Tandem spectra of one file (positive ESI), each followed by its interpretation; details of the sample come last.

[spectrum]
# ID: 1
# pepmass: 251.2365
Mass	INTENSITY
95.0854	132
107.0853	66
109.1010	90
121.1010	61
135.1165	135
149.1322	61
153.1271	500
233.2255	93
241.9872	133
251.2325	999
Unknown. Eluted at 13.1 min.

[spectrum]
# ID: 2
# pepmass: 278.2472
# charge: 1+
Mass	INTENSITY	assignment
95.0856	187	C7H11+ loss of C11H21NO
109.1012	151	C8H13+ loss of C10H19NO
123.1168	144	C9H15+ loss of C9H17NO
137.1324	104	C10H17+ loss of C8H15NO
149.1324	128	C11H17+ loss of C7H15NO
163.1480	152	C12H19+ loss of C6H13NO
177.1637	105	C13H21+ loss of C5H11NO
243.2107	444	C18H27+ loss of H2O + NH3
261.2212	870	C18H29O+ loss of NH3
278.2476	999	C18H32NO+ precursor
The ion is C18H32NO+. Eluted at 19.5 min.

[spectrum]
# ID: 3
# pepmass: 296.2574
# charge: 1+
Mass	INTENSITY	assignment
95.0856	145	C7H11+
109.1012	251	C8H13+ loss of C10H21NO2
127.1117	453	C8H15O+ loss of C10H19NO
135.1168	265	C10H15+ loss of C8H19NO2
153.1273	148	C10H17O+ loss of C8H17NO
169.1223	203	C10H17O2+ loss of C8H17N
243.2107	112	C18H27+ loss of 2 H2O + NH3
261.2213	260	C18H29O+ loss of H2O + NH3
279.2316	999	C18H31O2+ loss of NH3
296.2584	190	C18H34NO2+ precursor
The ion is C18H34NO2+. Eluted at 12.3 min.

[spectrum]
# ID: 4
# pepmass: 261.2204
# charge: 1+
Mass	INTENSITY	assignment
93.0699	79	C7H9+ loss of C11H20O
95.0855	60	C7H11+ loss of C11H18O
107.0855	97	C8H11+ loss of C10H18O
121.1011	148	C9H13+ loss of C9H16O
135.1167	182	C10H15+ loss of C8H14O
149.1324	143	C11H17+ loss of C7H12O
161.1323	69	C12H17+ loss of C6H12O
163.1479	95	C12H19+ loss of C6H10O
243.2106	288	C18H27+ loss of H2O
261.2211	999	C18H29O+ precursor
The ion is C18H29O+. Eluted at 18.5 min.

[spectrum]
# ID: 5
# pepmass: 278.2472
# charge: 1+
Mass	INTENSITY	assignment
95.0857	177	C7H11+ loss of C11H21NO
109.1013	180	C8H13+ loss of C10H19NO
123.1169	194	C9H15+ loss of C9H17NO
135.1169	110	C10H15+ loss of C8H17NO
137.1326	119	C10H17+ loss of C8H15NO
149.1326	122	C11H17+ loss of C7H15NO
163.1482	145	C12H19+ loss of C6H13NO
243.2109	401	C18H27+ loss of H2O + NH3
261.2214	982	C18H29O+ loss of NH3
278.2478	999	C18H32NO+ precursor
The ion is C18H32NO+. Eluted at 17.3 min.

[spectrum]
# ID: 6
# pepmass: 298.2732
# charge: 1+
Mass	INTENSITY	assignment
95.0855	453	C7H11+
97.1011	420	C7H13+
109.1011	369	C8H13+ loss of C10H23NO2
123.1167	267	C9H15+ loss of C9H21NO2
155.1429	236	C10H19O+ loss of C8H17NO
245.2260	879	C18H29+ loss of 2 H2O + NH3
263.2367	999	C18H31O+ loss of H2O + NH3
280.2631	542	C18H34NO+ loss of H2O
281.2473	287	C18H33O2+ loss of NH3
298.2736	317	C18H36NO2+ precursor
The ion is C18H36NO2+. Eluted at 16.0 min.

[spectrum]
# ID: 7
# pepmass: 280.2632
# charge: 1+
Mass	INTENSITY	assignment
95.0856	59	C7H11+ loss of C11H23NO
109.1013	66	C8H13+ loss of C10H21NO
123.1168	52	C9H15+ loss of C9H19NO
135.1169	40	C10H15+ loss of C8H19NO
149.1325	46	C11H17+ loss of C7H17NO
161.1325	40
165.1638	44	C12H21+ loss of C6H13NO
245.2266	322	C18H29+ loss of H2O + NH3
263.2376	454	C18H31O+ loss of NH3
280.2636	999	C18H34NO+ precursor
The ion is C18H34NO+. Eluted at 19.5 min.

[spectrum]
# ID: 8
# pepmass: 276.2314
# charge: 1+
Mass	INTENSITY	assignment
105.0700	540	C8H9+ loss of C10H21NO
119.0856	390	C9H11+ loss of C9H19NO
147.1168	376	C11H15+ loss of C7H15NO
159.1169	562	C12H15+ loss of C6H15NO
161.1324	975	C12H17+ loss of C6H13NO
173.1325	442	C13H17+ loss of C5H13NO
185.1325	375
241.1951	999	C18H25+ loss of H2O + NH3
259.2057	518	C18H27O+ loss of NH3
276.2321	345	C18H30NO+ precursor
The ion is C18H30NO+. Eluted at 14.5 min.

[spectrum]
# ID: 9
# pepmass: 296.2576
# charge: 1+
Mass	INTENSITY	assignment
95.0856	254	C7H11+
109.1012	234	C8H13+ loss of C10H21NO2
121.1012	212	C9H13+ loss of C9H21NO2
135.1168	258	C10H15+ loss of C8H19NO2
153.1274	239	C10H17O+ loss of C8H17NO
233.2262	328	C17H29+ loss of CH5NO2
243.2107	192	C18H27+ loss of 2 H2O + NH3
261.2213	397	C18H29O+ loss of H2O + NH3
279.2317	999	C18H31O2+ loss of NH3
296.2584	249	C18H34NO2+ precursor
The ion is C18H34NO2+. Eluted at 13.3 min.

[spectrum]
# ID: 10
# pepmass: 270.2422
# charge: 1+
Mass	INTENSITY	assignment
95.0855	320	C7H11+ loss of C9H21NO2
97.1011	97	C7H13+ loss of C9H19NO2
109.1011	276	C8H13+ loss of C8H19NO2
111.1167	110	C8H15+ loss of C8H17NO2
123.1167	207	C9H15+ loss of C7H17NO2
137.1323	131	C10H17+ loss of C6H15NO2
207.2103	240	C15H27+ loss of CH5NO2
217.1946	461	C16H25+ loss of 2 H2O + NH3
235.2054	411	C16H27O+ loss of H2O + NH3
270.2423	999	C16H32NO2+ precursor
The ion is C16H32NO2+. Eluted at 12.2 min.

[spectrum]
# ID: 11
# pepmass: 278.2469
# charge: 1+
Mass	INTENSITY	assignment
95.0855	73	C7H11+ loss of C11H21NO
109.1011	70	C8H13+ loss of C10H19NO
123.1168	75	C9H15+ loss of C9H17NO
137.1324	61	C10H17+ loss of C8H15NO
149.1323	70	C11H17+ loss of C7H15NO
163.1479	84	C12H19+ loss of C6H13NO
177.1635	66	C13H21+ loss of C5H11NO
243.2105	264	C18H27+ loss of H2O + NH3
261.2211	573	C18H29O+ loss of NH3
278.2472	999	C18H32NO+ precursor
The ion is C18H32NO+. Eluted at 11.8 min.

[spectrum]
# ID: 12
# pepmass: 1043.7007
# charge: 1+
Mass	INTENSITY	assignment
104.1070	707	C5H14NO+
124.9998	21
184.0732	999	C5H15NO4P+
258.1099	29
339.2892	26
504.3448	168
522.3551	802
The ion is C52H105N2O14P2+. Eluted at 18.8 min.

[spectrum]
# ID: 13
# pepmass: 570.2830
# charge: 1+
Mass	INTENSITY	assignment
91.0543	80	C7H7+
93.0699	109	C7H9+
95.0855	84	C7H11+
105.0699	78	C8H9+
106.0499	86	C3H8NO3+
107.0855	77	C8H11+
119.0855	103	C9H11+
131.0854	90	C10H11+
133.1011	79	C10H13+
385.2735	999	C25H37O3+ loss of C3H8NO6P
Lipid LPS 22:6 (C28H44NO9P, [M+H]+), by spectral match. Eluted at 11.6 min.

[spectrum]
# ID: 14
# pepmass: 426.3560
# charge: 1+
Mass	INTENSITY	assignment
95.0855	72	C7H11+
97.1011	67	C7H13+
121.1011	72	C9H13+
135.1167	87	C10H15+
144.1017	282	C7H14NO2+
149.1323	64	C11H17+
247.2415	66	C18H31+ loss of C7H17NO4
265.2522	95	C18H33O+ loss of C7H15NO3
367.2836	115	C22H39O4+ loss of C3H9N
426.3575	999	C25H48NO4+ precursor
The ion is C25H48NO4+. Eluted at 17.7 min.

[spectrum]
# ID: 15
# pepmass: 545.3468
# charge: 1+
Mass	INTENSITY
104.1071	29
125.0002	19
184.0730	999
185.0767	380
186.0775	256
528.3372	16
Not annotated. Eluted at 14.3 min.

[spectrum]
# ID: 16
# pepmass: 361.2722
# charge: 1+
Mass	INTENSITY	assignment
91.0542	291	C7H7+
93.0698	266	C7H9+
95.0855	337	C7H11+
105.0699	268	C8H9+
119.0854	376	C9H11+
121.1011	253	C9H13+
129.0544	357	C6H9O3+
133.1010	303	C10H13+
269.2259	278	C20H29+ loss of C3H8O3
361.2729	999	C23H37O3+ precursor
The ion is C23H37O3+. Eluted at 11.8 min.

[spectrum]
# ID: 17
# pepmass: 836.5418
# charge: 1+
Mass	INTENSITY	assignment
95.0853	161	C7H11+
117.0695	111	C9H9+
119.0859	110	C9H11+
145.1017	123	C11H13+
184.0734	453
207.9962	144
341.3041	517	C21H41O3+
354.2992	108	C21H40NO3+
651.5334	999
749.5017	158
Lipid: PS 40:6 (C46H78NO10P, [M+H]+). Eluted at 17.0 min.

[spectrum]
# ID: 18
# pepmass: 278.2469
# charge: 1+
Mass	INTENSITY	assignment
95.0855	181	C7H11+ loss of C11H21NO
109.1012	182	C8H13+ loss of C10H19NO
123.1168	179	C9H15+ loss of C9H17NO
135.1168	109	C10H15+ loss of C8H17NO
137.1324	110	C10H17+ loss of C8H15NO
149.1324	125	C11H17+ loss of C7H15NO
163.1479	138	C12H19+ loss of C6H13NO
243.2106	452	C18H27+ loss of H2O + NH3
261.2211	999	C18H29O+ loss of NH3
278.2476	964	C18H32NO+ precursor
The ion is C18H32NO+. Eluted at 18.5 min.

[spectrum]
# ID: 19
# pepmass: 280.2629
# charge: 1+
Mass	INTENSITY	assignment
95.0855	67	C7H11+ loss of C11H23NO
109.1012	79	C8H13+ loss of C10H21NO
123.1167	62	C9H15+ loss of C9H19NO
135.1167	54	C10H15+ loss of C8H19NO
149.1324	52	C11H17+ loss of C7H17NO
163.1480	46	C12H19+ loss of C6H15NO
165.1636	53	C12H21+ loss of C6H13NO
245.2266	394	C18H29+ loss of H2O + NH3
263.2377	544	C18H31O+ loss of NH3
280.2637	999	C18H34NO+ precursor
The ion is C18H34NO+. Likely class: Fatty Acyls. Eluted at 18.4 min.

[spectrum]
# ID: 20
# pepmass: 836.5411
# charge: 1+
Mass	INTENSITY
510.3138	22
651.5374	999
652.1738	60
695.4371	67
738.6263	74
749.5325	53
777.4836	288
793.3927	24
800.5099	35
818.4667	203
phosphatidylserine; PS 40:6; C46H78NO10P; [M+H]+. Eluted at 21.6 min.

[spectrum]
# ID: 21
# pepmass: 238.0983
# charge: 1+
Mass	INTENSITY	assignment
116.9679	29
125.0152	197	C7H6Cl+ chlorobenzyl
152.0260	38	C8H7ClN+ loss of C5H10O
163.0309	28	C10H8Cl+ loss of C3H9NO
179.0622	246	C11H12Cl+ loss of C2H5NO
189.0465	22	C12H10Cl+ loss of CH7NO
196.0394	40
207.0570	435	C12H12ClO+ loss of CH5N
220.0886	430	C13H15ClN+ loss of H2O
238.0993	999	C13H17ClNO+ precursor
Putatively Ketamine (C13H16ClNO, [M+H]+): CNC1(c2ccccc2Cl)CCCCC1=O. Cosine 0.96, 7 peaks. Eluted at 15.8 min.

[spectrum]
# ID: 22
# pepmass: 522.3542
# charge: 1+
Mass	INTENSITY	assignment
104.1070	468	C5H14NO+
124.9998	14
159.0651	57	C7H11O4+
184.0732	999	C5H15NO4P+
258.1100	21
339.2894	24
364.2607	23
504.3448	80	C26H51NO6P+ loss of H2O
522.3552	146	C26H53NO7P+ precursor
Lipid: LPC 18:1 (C26H52NO7P, [M+H]+). The chain is known only by its carbons and double bonds. Eluted at 19.5 min.

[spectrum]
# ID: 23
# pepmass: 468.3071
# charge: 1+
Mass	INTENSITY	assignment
104.1070	522	C5H14NO+
133.0858	74	C6H13O3+
177.1122	18
184.0732	999	C5H15NO4P+
258.1103	21
283.1751	14
285.2421	34
450.2981	93	C22H45NO6P+ loss of H2O
468.3088	188	C22H47NO7P+ precursor
Lipid: LPC 14:0 (C22H46NO7P, [M+H]+). Eluted at 12.7 min.

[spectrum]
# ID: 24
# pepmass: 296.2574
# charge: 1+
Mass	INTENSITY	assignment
95.0856	263	C7H11+
121.1012	573	C9H13+ loss of C9H21NO2
123.1168	320	C9H15+ loss of C9H19NO2
135.1168	311	C10H15+ loss of C8H19NO2
141.1273	675	C9H17O+ loss of C9H17NO
233.2261	551	C17H29+ loss of CH5NO2
243.2106	273	C18H27+ loss of 2 H2O + NH3
261.2212	511	C18H29O+ loss of H2O + NH3
279.2317	999	C18H31O2+ loss of NH3
296.2585	298	C18H34NO2+ precursor
The ion is C18H34NO2+. Eluted at 14.6 min.

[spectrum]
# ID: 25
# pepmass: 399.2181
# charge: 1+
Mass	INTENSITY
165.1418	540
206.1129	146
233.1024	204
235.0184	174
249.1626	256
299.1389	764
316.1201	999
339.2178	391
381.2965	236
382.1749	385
No confident match or formula. Eluted at 15.8 min.

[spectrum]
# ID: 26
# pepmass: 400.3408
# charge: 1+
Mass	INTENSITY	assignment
95.0855	27	C7H11+
144.1017	103	C7H14NO2+
151.1115	49	C10H15O+
165.1272	77	C11H17O+
239.2366	84	C16H31O+ loss of C7H15NO3
240.2398	48
318.1418	41
341.2682	280	C20H37O4+ loss of C3H9N
342.2716	254
400.3419	999	C23H46NO4+ precursor
The ion is C23H46NO4+. Likely class: Fatty Acyls. Eluted at 16.7 min.

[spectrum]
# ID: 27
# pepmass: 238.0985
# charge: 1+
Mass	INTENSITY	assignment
125.0152	245	C7H6Cl+ loss of C6H11NO
152.0261	44	C8H7ClN+ loss of C5H10O
163.0309	35	C10H8Cl+ loss of C3H9NO
179.0622	291	C11H12Cl+ loss of C2H5NO
180.1747	33
196.0396	31
207.0570	465	C12H12ClO+ loss of CH5N
220.0887	492	C13H15ClN+ loss of H2O
220.2055	64
238.0993	999	C13H17ClNO+ precursor
Ketamine, CNC1(c2ccccc2Cl)CCCCC1=O or a close isomer (C13H16ClNO, [M+H]+). Likely class: Benzene and substituted derivatives. Eluted at 13.8 min.
Possible structures for C13H16ClNO [M+H]+ (probability): Ketamine, CNC1(c2ccccc2Cl)CCCCC1=O 46%; other 54%

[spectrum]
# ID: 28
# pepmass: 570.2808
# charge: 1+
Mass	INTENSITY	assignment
91.0542	85	C7H7+
93.0699	121	C7H9+
95.0856	84	C7H11+
105.0699	81	C8H9+
106.0499	518	C3H8NO3+
107.0854	84	C8H11+
119.0854	121	C9H11+
131.0854	115	C10H11+
133.1011	96	C10H13+
385.2735	999	C25H37O3+ loss of C3H8NO6P
C28H44NO9P, seen as [M+H]+: LPS 22:6. Eluted at 12.6 min.

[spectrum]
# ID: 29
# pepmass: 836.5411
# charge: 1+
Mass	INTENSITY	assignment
119.0850	72	C9H11+
145.1016	65	C11H13+
184.0730	999
207.9975	103
341.3042	223	C21H41O3+
651.5334	381
653.3762	154
653.4281	155
712.4821	75
777.3557	148
Level 3: PS 40:6 | C46H78NO10P | [M+H]+. Eluted at 21.6 min.

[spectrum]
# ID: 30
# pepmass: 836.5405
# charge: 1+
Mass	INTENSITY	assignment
91.0545	146	C7H7+
109.1010	154	C8H13+
119.0853	113	C9H11+
131.0854	114	C10H11+
184.0733	369
207.9971	208
341.3042	481	C21H41O3+
385.2737	102	C25H37O3+
651.5329	999
749.4951	208
Lipid: PS 40:6 (C46H78NO10P, [M+H]+). Eluted at 16.0 min.

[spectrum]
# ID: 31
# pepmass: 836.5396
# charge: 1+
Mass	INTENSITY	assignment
91.0538	119	C7H7+
93.0698	142	C7H9+
95.0854	185	C7H11+
109.1009	153	C8H13+
184.0729	191
207.9966	178
341.3045	440	C21H41O3+
385.2758	122
651.5347	999
749.5021	165
Level 3: PS 40:6 | C46H78NO10P | [M+H]+. Sum composition; the individual chains are not resolved. Eluted at 13.8 min.

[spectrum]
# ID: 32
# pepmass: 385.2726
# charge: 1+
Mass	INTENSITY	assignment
91.0543	712	C7H7+
93.0700	757	C7H9+
95.0856	481	C7H11+
105.0700	557	C8H9+
107.0856	464	C8H11+
117.0699	362	C9H9+
119.0855	619	C9H11+
131.0854	483	C10H11+
133.1011	402	C10H13+
385.2736	999	C25H37O3+ precursor
The ion is C25H37O3+. Eluted at 14.4 min.

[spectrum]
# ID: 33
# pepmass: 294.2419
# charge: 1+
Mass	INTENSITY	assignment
107.0856	113	C8H11+ loss of C10H21NO2
151.1118	118	C10H15O+ loss of C8H17NO
152.1070	144	C9H14NO+ loss of C9H18O
153.0909	110	C9H13O2+ loss of C9H19N
161.1324	86	C12H17+ loss of C6H15NO2
170.1176	583	C9H16NO2+ loss of C9H16
241.1950	88	C18H25+ loss of 2 H2O + NH3
259.2057	120	C18H27O+ loss of H2O + NH3
277.2162	999	C18H29O2+ loss of NH3
294.2426	262	C18H32NO2+ precursor
The ion is C18H32NO2+. Eluted at 12.6 min.

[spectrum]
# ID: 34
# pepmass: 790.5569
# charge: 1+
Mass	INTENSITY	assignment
109.9843	55
140.9736	60
184.0731	999	C5H15NO4P+
204.0777	53	C8H15NO3P+
222.2531	54
273.1803	384
334.6542	53
520.2689	65	C24H43NO9P+
575.7795	65
732.3066	56
The ion is C42H81NO10P+. Likely class: Glycerophospholipids. Eluted at 19.2 min.

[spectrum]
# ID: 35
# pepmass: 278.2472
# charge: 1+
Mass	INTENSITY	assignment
95.0855	64	C7H11+ loss of C11H21NO
109.1012	70	C8H13+ loss of C10H19NO
123.1170	59	C9H15+ loss of C9H17NO
137.1322	72	C10H17+ loss of C8H15NO
149.1326	86	C11H17+ loss of C7H15NO
163.1480	96	C12H19+ loss of C6H13NO
177.1633	56	C13H21+ loss of C5H11NO
243.2107	243	C18H27+ loss of H2O + NH3
261.2211	599	C18H29O+ loss of NH3
278.2474	999	C18H32NO+ precursor
The ion is C18H32NO+. Eluted at 12.9 min.

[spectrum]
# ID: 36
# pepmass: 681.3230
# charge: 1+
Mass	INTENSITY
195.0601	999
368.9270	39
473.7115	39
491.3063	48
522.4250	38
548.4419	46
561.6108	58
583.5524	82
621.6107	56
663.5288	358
Unknown. Eluted at 13.6 min.

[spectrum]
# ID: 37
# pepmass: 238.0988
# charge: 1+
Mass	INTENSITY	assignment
116.9680	17
125.0152	213	C7H6Cl+ chlorobenzyl
152.0260	39	C8H7ClN+ loss of C5H10O
163.0309	27	C10H8Cl+ loss of C3H9NO
179.0621	257	C11H12Cl+ loss of C2H5NO
189.0464	25	C12H10Cl+ loss of CH7NO
196.0395	24
207.0569	433	C12H12ClO+ loss of CH5N
220.0885	453	C13H15ClN+ loss of H2O
238.0992	999	C13H17ClNO+ precursor
[M+H]+, C13H16ClNO, CNC1(c2ccccc2Cl)CCCCC1=O, Ketamine [level 2]. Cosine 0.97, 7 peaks. Eluted at 12.1 min.

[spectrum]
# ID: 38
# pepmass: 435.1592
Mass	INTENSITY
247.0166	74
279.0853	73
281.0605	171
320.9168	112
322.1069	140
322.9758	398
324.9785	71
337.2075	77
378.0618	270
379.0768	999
No confident match or formula. Eluted at 19.9 min.

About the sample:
Organism: Mus musculus
MS platform: LTQ Orbitrap Velos
Study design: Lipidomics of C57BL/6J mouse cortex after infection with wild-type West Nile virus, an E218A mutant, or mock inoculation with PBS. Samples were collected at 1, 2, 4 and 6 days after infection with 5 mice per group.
Run details: extract: MPLEx chloroform/methanol, lipid phase; time: 2 days; strain: C57BL/6J; method: LC-MS/MS lipidomics, positive mode, C18 150 mm; treatment: West Nile virus E218A mutant; material: brain cortex
Data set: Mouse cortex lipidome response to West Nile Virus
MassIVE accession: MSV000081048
